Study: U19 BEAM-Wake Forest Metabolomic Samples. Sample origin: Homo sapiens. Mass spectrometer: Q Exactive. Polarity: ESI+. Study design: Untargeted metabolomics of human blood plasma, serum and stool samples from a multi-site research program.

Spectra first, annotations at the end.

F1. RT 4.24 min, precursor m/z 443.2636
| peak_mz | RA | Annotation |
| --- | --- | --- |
| 67.055 | 7.6 | C5H7+ |
| 69.070 | 32.0 | C5H9+ |
| 79.054 | 10.9 | C6H7+ |
| 81.070 | 26.7 | C6H9+ |
| 95.085 | 21.1 | C7H11+ |
| 97.101 | 15.8 | C7H13+ |
| 105.070 | 12.1 | C8H9+ |
| 123.081 | 100.0 | C8H11O+ |
| 124.084 | 8.6 |  |
| 125.096 | 24.1 | C8H13O+ |
| 141.091 | 34.1 | C8H13O2+ |
| 151.076 | 25.0 | C9H11O2+ |
| 153.091 | 24.2 | C9H13O2+ |
| 169.086 | 22.2 | C9H13O3+ |
| 171.102 | 20.3 | C9H15O3+ |
| 187.097 | 52.1 | C9H15O4+ |
| 189.112 | 21.3 | C9H17O4+ |
| 239.164 | 29.7 | C14H23O3+ |
| 255.159 | 79.7 | C14H23O4+ |
| 256.162 | 14.5 |  |
| 257.175 | 47.1 | C14H25O4+ |
| 425.253 | 23.2 | C23H37O7+ (H2O lost) |
F2. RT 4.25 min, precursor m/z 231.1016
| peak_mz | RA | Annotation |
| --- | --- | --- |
| 57.070 | 7.6 | C4H9+ |
| 128.951 | 5.0 |  |
| 170.073 | 4.8 |  |
| 185.096 | 100.0 | C13H13O+ (CH2O2 lost) |
| 186.100 | 13.3 |  |
| 187.112 | 3.1 |  |
| 231.102 | 3.6 | precursor |
F3. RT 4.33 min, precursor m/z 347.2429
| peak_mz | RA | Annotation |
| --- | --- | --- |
| 69.070 | 22.1 | C5H9+ |
| 77.006 | 56.3 |  |
| 81.070 | 12.5 | C6H9+ |
| 83.086 | 33.7 | C6H11+ |
| 90.977 | 22.7 |  |
| 93.070 | 11.8 | C7H9+ |
| 94.032 | 45.0 |  |
| 97.065 | 16.3 | C6H9O+ |
| 109.101 | 13.5 | C8H13+ |
| 111.081 | 24.6 | C7H11O+ |
| 113.060 | 100.0 | C6H9O2+ |
| 121.101 | 11.7 | C9H13+ |
| 139.112 | 21.0 | C9H15O+ |
| 157.086 | 38.8 | C8H13O3+ |
| 175.097 | 67.8 | C8H15O4+ |
| 189.112 | 14.8 | C9H17O4+ |
| 243.159 | 52.7 | C13H23O4+ |
| 277.217 | 16.9 |  |
| 283.877 | 11.5 |  |
| 295.227 | 15.2 |  |
| 329.232 | 53.0 | C18H33O5+ (H2O lost) |
| 330.236 | 13.8 |  |
F4. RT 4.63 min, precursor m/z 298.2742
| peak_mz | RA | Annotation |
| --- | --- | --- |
| 55.055 | 9.1 | C4H7+ |
| 56.050 | 7.4 | C3H6N+ |
| 57.070 | 6.1 | C4H9+ |
| 67.055 | 9.1 | C5H7+ |
| 69.070 | 31.2 | C5H9+ |
| 81.070 | 17.1 | C6H9+ |
| 83.086 | 15.2 | C6H11+ |
| 90.977 | 7.4 |  |
| 93.070 | 9.4 | C7H9+ |
| 95.086 | 15.7 | C7H11+ |
| 97.101 | 16.9 | C7H13+ |
| 98.060 | 7.8 | C5H8NO+ |
| 107.086 | 7.8 | C8H11+ |
| 111.117 | 15.1 | C8H15+ |
| 121.101 | 6.5 | C9H13+ |
| 184.889 | 20.9 |  |
| 227.070 | 10.4 |  |
| 250.253 | 11.0 | C17H32N+ (CH4O2 lost) |
| 262.253 | 8.3 | C18H32N+ (2 H2O lost) |
| 280.264 | 100.0 | C18H34NO+ (H2O lost) |
| 281.211 | 8.6 |  |
| 281.267 | 18.5 |  |
F5. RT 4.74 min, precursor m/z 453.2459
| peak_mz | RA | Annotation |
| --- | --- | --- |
| 59.050 | 10.8 | C3H7O+ |
| 89.060 | 28.0 | C4H9O2+ |
| 90.977 | 11.4 |  |
| 94.942 | 5.9 |  |
| 99.044 | 8.0 | C5H7O2+ |
| 108.123 | 5.3 |  |
| 125.133 | 5.5 | C9H17+ |
| 166.819 | 5.8 |  |
| 239.149 | 13.6 | C10H23O6+ |
| 355.439 | 5.7 |  |
| 361.694 | 7.3 |  |
| 402.735 | 6.3 |  |
| 453.246 | 100.0 | precursor |
F6. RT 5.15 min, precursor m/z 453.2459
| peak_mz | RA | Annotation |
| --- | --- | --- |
| 59.050 | 9.7 | C3H7O+ |
| 69.070 | 3.1 | C5H9+ |
| 89.060 | 6.5 | C4H9O2+ |
| 90.977 | 4.6 |  |
| 97.101 | 5.9 | C7H13+ |
| 103.076 | 2.6 | C5H11O2+ |
| 125.096 | 14.2 | C8H13O+ |
| 133.086 | 3.1 | C6H13O3+ |
| 135.081 | 2.5 | C9H11O+ |
| 142.939 | 22.1 |  |
| 189.112 | 3.0 | C9H17O4+ |
| 203.128 | 4.6 | C10H19O4+ |
| 211.094 | 31.2 | C9H16NaO4+ |
| 225.110 | 36.3 | C10H18NaO4+ |
| 226.113 | 4.1 |  |
| 229.143 | 10.9 | C12H21O4+ |
| 243.159 | 12.3 | C13H23O4+ |
| 251.126 | 7.0 | C12H20NaO4+ |
| 265.141 | 8.1 | C13H22NaO4+ |
| 297.167 | 3.8 | C14H26NaO5+ |
| 313.274 | 3.7 | C19H37O3+ |
| 453.246 | 100.0 | precursor |
F7. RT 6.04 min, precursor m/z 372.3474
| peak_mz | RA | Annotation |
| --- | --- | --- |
| 70.065 | 11.6 | C4H8N+ |
| 88.076 | 100.0 | C4H10NO+ |
| 90.977 | 12.6 |  |
| 91.889 | 3.2 |  |
| 106.086 | 21.9 | C4H12NO2+ |
| 184.074 | 3.8 |  |
| 311.294 | 27.9 | C20H39O2+ (C2H7NO lost) |
| 312.298 | 8.6 |  |
| 372.347 | 31.0 | precursor |
F8. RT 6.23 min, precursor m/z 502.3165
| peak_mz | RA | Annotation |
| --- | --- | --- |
| 57.070 | 3.9 |  |
| 69.070 | 5.2 | C5H9+ |
| 81.070 | 8.2 | C6H9+ |
| 83.086 | 5.7 | C6H11+ |
| 85.028 | 4.4 | C4H5O2+ |
| 85.065 | 6.1 | C5H9O+ |
| 91.054 | 6.1 | C7H7+ |
| 95.086 | 6.4 | C7H11+ |
| 97.101 | 3.1 |  |
| 109.065 | 3.1 |  |
| 109.102 | 4.0 | C8H13+ |
| 111.081 | 10.2 | C7H11O+ |
| 127.076 | 4.3 | C7H11O2+ |
| 133.101 | 100.0 | C10H13+ |
| 134.105 | 9.2 |  |
| 149.096 | 23.5 | C10H13O+ |
| 153.091 | 7.4 | C9H13O2+ |
| 171.102 | 12.3 | C9H15O3+ |
| 189.112 | 10.2 | C9H17O4+ |
| 299.259 | 4.6 | C18H35O3+ |
F9. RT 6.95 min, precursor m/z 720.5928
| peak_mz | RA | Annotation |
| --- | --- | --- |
| 59.050 | 11.9 | C3H7O+ |
| 86.097 | 11.6 | C5H12N+ |
| 89.060 | 12.0 |  |
| 91.888 | 4.7 |  |
| 103.075 | 4.5 | C5H11O2+ |
| 125.000 | 3.7 |  |
| 133.086 | 6.0 |  |
| 184.074 | 100.0 | C5H15NO4P+ |
| 185.077 | 7.6 |  |
F10. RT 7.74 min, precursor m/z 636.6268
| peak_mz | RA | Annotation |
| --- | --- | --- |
| 81.070 | 4.3 | C6H9+ |
| 236.237 | 3.1 |  |
| 250.253 | 20.8 | C17H32N+ |
| 251.257 | 5.2 |  |
| 252.269 | 7.2 | C17H34N+ |
| 264.269 | 100.0 | C18H34N+ |
| 265.272 | 16.7 |  |
| 282.280 | 7.6 | C18H36NO+ |
F11. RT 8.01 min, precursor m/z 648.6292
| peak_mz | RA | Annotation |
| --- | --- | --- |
| 81.070 | 3.4 |  |
| 82.065 | 3.2 |  |
| 91.888 | 6.5 |  |
| 252.269 | 8.0 | C17H34N+ |
| 262.253 | 11.1 | C18H32N+ |
| 263.257 | 3.3 |  |
| 264.269 | 100.0 | C18H34N+ |
| 265.272 | 15.6 |  |
| 282.279 | 13.1 | C18H36NO+ |
F12. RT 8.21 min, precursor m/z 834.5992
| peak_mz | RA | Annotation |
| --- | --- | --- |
| 86.097 | 19.4 | C5H12N+ |
| 125.000 | 4.8 | C2H6O4P+ |
| 146.982 | 10.9 |  |
| 184.074 | 100.0 | C5H15NO4P+ |
| 185.077 | 4.3 |  |

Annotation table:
F1 (443.2636): Composition C23H39O8+; not identified further.
F2 (231.1016): Ion C14H15O3+, likely [M+H]+ of C14H14O3; structure open.
F3 (347.2429): Ion C18H35O6+, likely [M+H]+ of C18H34O6; structure open.
F4 (298.2742): Ion C18H36NO2+, likely [M+H]+ of C18H35NO2; structure open.
F5 (453.2459): Ion C22H38NaO8+, likely [M+Na]+ of C22H38O8; structure open. Another ion of the same compound would help confirm this.
F6 (453.2459): Ion C22H38NaO8+, likely [M+Na]+ of C22H38O8; structure open. Another ion of the same compound would help confirm this.
F7 (372.3474): Ion C22H46NO3+, likely [M+H]+ of C22H45NO3; structure open.
Chance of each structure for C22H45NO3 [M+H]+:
  0.28 N,N-bis(2-hydroxyethyl)octadecanamide, CCCCCCCCCCCCCCCCCC(=O)N(CCO)CCO
  0.24 2-(2-hydroxyethylamino)ethyl octadecanoate, CCCCCCCCCCCCCCCCCC(=O)OCCNCCO
  0.48 not listed
F8 (502.3165): Composition C29H44NO6+; not identified further. Class: Benzene and substituted derivatives.
F9 (720.5928): ether phosphatidylcholine; PC O-32:0; C40H82NO7P; [M+H]+.
F10 (636.6268): Fragments are those of a ceramide. Mass fits Cer 18:1;O2/23:0, C41H81NO3, as [M+H]+.
F11 (648.6292): Cer 18:1;O2/24:1, C42H81NO3, [M+H]+; ceramide by its class-specific fragments.
F12 (834.5992): [M+H]+ of PC 40:6, C48H84NO8P.
